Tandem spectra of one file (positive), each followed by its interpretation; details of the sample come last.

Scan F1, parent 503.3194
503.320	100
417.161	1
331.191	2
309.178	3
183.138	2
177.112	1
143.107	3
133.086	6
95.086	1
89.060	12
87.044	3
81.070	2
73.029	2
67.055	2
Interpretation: C24H48NaO9+; most likely C24H48O9 as [M+Na]+. No structure assigned. Likely class: Fatty Acyls. Another ion of the same compound would help confirm this. Estimated probability 0.91. Retention time: 4.9 min.

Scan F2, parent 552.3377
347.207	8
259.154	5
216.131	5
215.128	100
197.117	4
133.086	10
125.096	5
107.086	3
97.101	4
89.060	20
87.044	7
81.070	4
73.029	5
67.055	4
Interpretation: Fragment formulas: 347.207 C17H31O7+, 259.154 C13H23O5+, 215.128 C11H19O4+, 125.096 C8H13O+, 89.060 C4H9O2+, 87.044 C4H7O2+. C26H50NO11+; most likely C26H46O11 as [M+NH4]+. No structure assigned. Estimated probability 0.97. Retention time: 5.1 min.
Chance of each structure for C26H46O11 [M+NH4]+: 0.13 O=C(O)CCCCCCCC(=O)OCCOCCOCCOCCOC(=O)CCCCCCCC(=O)O (in silico); 0.87 other

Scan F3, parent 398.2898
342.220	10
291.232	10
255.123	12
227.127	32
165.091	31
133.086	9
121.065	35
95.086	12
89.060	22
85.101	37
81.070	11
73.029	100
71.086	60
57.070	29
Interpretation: Assigned ions: 73.029 C3H5O2+, 71.086 C5H11+. C22H40NO5+; most likely C22H36O5 as [M+NH4]+. No structure assigned. Estimated probability 0.95. Retention time: 7.5 min.

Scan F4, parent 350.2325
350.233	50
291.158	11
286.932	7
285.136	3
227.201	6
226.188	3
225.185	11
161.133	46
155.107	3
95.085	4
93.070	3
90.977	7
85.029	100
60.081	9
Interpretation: The ion is C20H32NO4+. Likely class: Fatty Acyls. Estimated probability 1.00. Retention time: 4.9 min.

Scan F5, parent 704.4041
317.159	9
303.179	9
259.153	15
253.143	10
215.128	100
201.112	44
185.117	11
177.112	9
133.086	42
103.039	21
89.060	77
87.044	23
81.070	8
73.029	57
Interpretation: C31H62NO16+; most likely C31H58O16 as [M+NH4]+. No structure assigned. Likely class: Carboxylic acids and derivatives. Estimated probability 0.90. Retention time: 4.2 min.
Chance of each structure for C31H58O16 [M+NH4]+: 0.22 O=C(O)CCCCCCCC(=O)OCCOCCOCCOCCOCCOCCOCCOCCOCCOCCOCC(=O)O (in silico); 0.78 other

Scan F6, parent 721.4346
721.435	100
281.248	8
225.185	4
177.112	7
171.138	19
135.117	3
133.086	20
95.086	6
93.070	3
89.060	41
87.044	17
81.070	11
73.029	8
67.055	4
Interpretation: C34H66NaO14+; most likely C34H66O14 as [M+Na]+. No structure assigned. Another ion of the same compound would help confirm this. Estimated probability 0.91. Retention time: 5.1 min.

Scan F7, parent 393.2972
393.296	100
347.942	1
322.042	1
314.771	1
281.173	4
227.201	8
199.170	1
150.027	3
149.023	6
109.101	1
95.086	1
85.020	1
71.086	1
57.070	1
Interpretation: C22H42NaO4+; most likely C22H42O4 as [M+Na]+. No structure assigned. Likely class: Fatty Acyls. Estimated probability 0.97. Retention time: 8.8 min.
Chance of each structure for C22H42O4 [M+Na]+: 0.30 Di(2-ethylhexyl) adipate, CCCCC(CC)COC(=O)CCCCC(=O)OCC(CC)CCCC; 0.13 Dioctyl adipate, CCCCCCCCOC(=O)CCCCC(=O)OCCCCCCCC; 0.04 bis(6-methylheptyl) hexanedioate, CC(C)CCCCCOC(=O)CCCCC(=O)OCCCCCC(C)C; 0.53 other

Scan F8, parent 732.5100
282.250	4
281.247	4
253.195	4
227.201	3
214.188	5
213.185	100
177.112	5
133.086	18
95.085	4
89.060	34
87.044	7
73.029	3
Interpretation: Peaks explained: 281.247 C18H33O2+, 213.185 C13H25O2+, 89.060 C4H9O2+, 87.044 C4H7O2+. C35H74NO14+; most likely C35H70O14 as [M+NH4]+. No structure assigned. Likely class: Fatty Acyls. Estimated probability 0.98. Retention time: 6.3 min.
Chance of each structure for C35H70O14 [M+NH4]+: 0.19 CCCCCCCCCCC(=O)OCCOCCOCCOCCOCCOCCOCCOCCOCCOCCOCCOCCO (in silico); 0.81 other

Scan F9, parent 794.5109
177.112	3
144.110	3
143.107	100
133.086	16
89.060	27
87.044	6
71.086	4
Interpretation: C36H76NO17+; most likely C36H72O17 as [M+NH4]+. No structure assigned. Estimated probability 0.95. Retention time: 4.7 min.
Chance of each structure for C36H72O17 [M+NH4]+: 0.15 CCCCCC(=O)OCCOCCOCCOCCOCCOCCOCCOCCOCCOCCOCCOCCOCCOCCOCCO (in silico); 0.07 CCC(C)(C)C(=O)OCCOCCOCCOCCOCCOCCOCCOCCOCCOCCOCCOCCOCCOCCOCCO; 0.78 other

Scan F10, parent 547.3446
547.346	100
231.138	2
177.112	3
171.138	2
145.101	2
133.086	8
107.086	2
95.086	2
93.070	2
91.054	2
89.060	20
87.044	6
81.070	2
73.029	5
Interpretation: C26H52NaO10+; most likely C26H52O10 as [M+Na]+. No structure assigned. Likely class: Fatty Acyls. Another ion of the same compound would help confirm this. Estimated probability 0.93. Retention time: 4.9 min.

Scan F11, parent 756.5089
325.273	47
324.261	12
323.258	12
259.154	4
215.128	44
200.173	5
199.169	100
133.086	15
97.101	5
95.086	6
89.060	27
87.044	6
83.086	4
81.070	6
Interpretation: C37H74NO14+; most likely C37H70O14 as [M+NH4]+. No structure assigned. Estimated probability 0.97. Retention time: 6.8 min.

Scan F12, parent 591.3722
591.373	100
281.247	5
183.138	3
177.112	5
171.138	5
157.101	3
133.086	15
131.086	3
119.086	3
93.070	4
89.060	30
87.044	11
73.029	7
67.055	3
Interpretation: C28H56NaO11+; most likely C28H56O11 as [M+Na]+. No structure assigned. Likely class: Fatty Acyls. Another ion of the same compound would help confirm this. Estimated probability 0.92. Retention time: 4.9 min.

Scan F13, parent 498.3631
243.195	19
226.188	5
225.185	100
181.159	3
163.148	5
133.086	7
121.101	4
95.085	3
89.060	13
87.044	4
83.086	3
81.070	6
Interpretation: C24H52NO9+; most likely C24H48O9 as [M+NH4]+. No structure assigned. Estimated probability 0.98. Retention time: 4.9 min.

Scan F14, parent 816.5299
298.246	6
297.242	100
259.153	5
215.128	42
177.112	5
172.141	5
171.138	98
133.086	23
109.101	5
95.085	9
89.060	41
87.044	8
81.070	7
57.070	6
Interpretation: C39H78NO16+; most likely C39H74O16 as [M+NH4]+. No structure assigned. Estimated probability 0.93. Retention time: 6.2 min.

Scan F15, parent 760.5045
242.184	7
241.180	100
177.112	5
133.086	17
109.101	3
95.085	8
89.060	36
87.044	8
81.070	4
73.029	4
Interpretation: C36H74NO15+; most likely C36H70O15 as [M+NH4]+. No structure assigned. Estimated probability 0.93. Retention time: 5.1 min.

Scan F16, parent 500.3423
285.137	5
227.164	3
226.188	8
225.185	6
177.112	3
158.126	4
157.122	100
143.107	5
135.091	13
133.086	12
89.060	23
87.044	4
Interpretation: C23H50NO10+; most likely C23H46O10 as [M+NH4]+. No structure assigned. Estimated probability 0.97. Retention time: 4.8 min.
Chance of each structure for C23H46O10 [M+NH4]+: 0.43 CCCCCCC(=O)OCCOCCOCCOCCOCCOCCOCCOCCO; 0.57 other

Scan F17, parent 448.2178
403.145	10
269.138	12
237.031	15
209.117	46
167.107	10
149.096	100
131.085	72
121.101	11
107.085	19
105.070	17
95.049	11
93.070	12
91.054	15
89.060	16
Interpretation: Fragment formulas: 209.117 C12H17O3+, 149.096 C10H13O+, 131.085 C10H11+, 107.085 C8H11+, 105.070 C8H9+, 89.060 C4H9O2+. C20H34NO10+; most likely C20H30O10 as [M+NH4]+. No structure assigned. Estimated probability 0.96. Retention time: 4.7 min.
Chance of each structure for C20H30O10 [M+NH4]+: 0.07 CC(=O)OC(C)CC(CC(CC1CC(OC(C)=O)CC(=O)O1)OC(C)=O)OC(C)=O; 0.07 CC(=O)OCC1C(COC(C)=O)C(COC(C)=O)C(COC(C)=O)C1COC(C)=O; 0.86 other

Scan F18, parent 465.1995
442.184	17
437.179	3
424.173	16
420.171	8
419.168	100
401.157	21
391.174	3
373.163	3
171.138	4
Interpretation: No confident match or formula. Retention time: 5.5 min.

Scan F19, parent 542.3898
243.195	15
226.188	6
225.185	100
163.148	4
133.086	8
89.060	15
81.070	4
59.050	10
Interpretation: C26H56NO10+; most likely C26H52O10 as [M+NH4]+. No structure assigned. Estimated probability 0.98. Retention time: 4.9 min.
Chance of each structure for C26H52O10 [M+NH4]+: 0.12 O=C(CCCCCCCCCCCO)OCCOCCOCCOCCOCCOCCOCCO (in silico); 0.88 other

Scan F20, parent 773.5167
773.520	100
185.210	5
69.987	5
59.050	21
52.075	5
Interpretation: C40H78KO11+; most likely C40H78O11 as [M+K]+. No structure assigned. Likely class: Glycerolipids. Another ion of the same compound would help confirm this. Estimated probability 0.90. Retention time: 9.4 min.

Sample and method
Sample origin: Homo sapiens
Mass spectrometer: Q Exactive
Study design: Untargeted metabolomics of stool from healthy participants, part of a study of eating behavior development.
Clinical group: healthy
Extract: ethanol-water (9:1)
Material: stool
Method: C18 RP-UHPLC, Q Exactive, positive mode
Dataset: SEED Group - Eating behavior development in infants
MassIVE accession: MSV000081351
